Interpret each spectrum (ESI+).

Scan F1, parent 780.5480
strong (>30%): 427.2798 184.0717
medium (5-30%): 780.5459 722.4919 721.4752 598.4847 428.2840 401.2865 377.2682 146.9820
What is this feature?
Composition C44H79NO8P+; not identified further. Class: Glycerophospholipids. Confidence 0.92. Retention 485 s.
Peak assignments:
780.5459 C44H79NO8P+ (precursor)
721.4752 C41H70O8P+ (loss of C3H9N)
598.4847 C38H64NO4+ (loss of C6H15O4P)
427.2798 C20H44O7P+
377.2682 C23H37O4+
184.0717 C9H12O4+•

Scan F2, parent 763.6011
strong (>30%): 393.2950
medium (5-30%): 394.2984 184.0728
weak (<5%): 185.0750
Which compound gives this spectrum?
Composition C44H84NaO8+; not identified further. Class: Fatty Acyls. Confidence 0.99. Retention 526 s.
Peak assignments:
393.2950 C22H42NaO4+
184.0728 C9H12O4+•

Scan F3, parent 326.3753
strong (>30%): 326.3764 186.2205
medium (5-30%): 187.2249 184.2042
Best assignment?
Didecyl-dimethylammonium, CCCCCCCCCC[N+](C)(C)CCCCCCCCCC or a close isomer (C22H48N, [M]+). Class: Organonitrogen compounds. Confidence 0.96. Retention 468 s.
Peak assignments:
326.3764 C22H48N+ (precursor)
186.2205 C12H28N+ (loss of C10H20)
Ranked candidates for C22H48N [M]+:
0.96 Didecyl-dimethylammonium, CCCCCCCCCC[N+](C)(C)CCCCCCCCCC
0.04 something else

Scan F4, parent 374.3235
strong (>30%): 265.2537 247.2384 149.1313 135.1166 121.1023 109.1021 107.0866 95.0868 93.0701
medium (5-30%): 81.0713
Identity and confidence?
Lipid MG 18:1 (C21H40O4, [M+NH4]+), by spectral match. Belongs to monoacylglycerol. Retention 497 s.
Peak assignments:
265.2537 C18H33O+ (loss of C3H11NO3)
149.1313 C11H17+
135.1166 C10H15+
93.0701 C7H9+

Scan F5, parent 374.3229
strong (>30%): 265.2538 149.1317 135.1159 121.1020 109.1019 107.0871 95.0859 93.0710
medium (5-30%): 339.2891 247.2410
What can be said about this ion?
MG 18:1, C21H40O4, [M+NH4]+ (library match). (monoacylglycerol). Retention 496 s.
Peak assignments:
339.2891 C21H39O3+ (loss of H2O + NH3)
265.2538 C18H33O+ (loss of C3H11NO3)
247.2410 C18H31+ (loss of C3H13NO4)
149.1317 C11H17+
135.1159 C10H15+
121.1020 C9H13+
109.1019 C8H13+
95.0859 C7H11+

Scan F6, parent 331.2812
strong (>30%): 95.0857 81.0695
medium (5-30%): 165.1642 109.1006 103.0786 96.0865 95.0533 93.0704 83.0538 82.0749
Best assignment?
Composition C19H39O4+; not identified further. Confidence 0.99. Retention 489 s.
Peak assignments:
165.1642 C12H21+ (loss of C7H18O4)
109.1006 C8H13+
95.0857 C7H11+
93.0704 C7H9+
81.0695 C6H9+

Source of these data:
Source: Mus musculus
Acquired on: maXis 4G
Treatment: vehicle
Extract: methanol-water (7:3)
Material: stomach
Title: Bile acids gavage experiment
Repository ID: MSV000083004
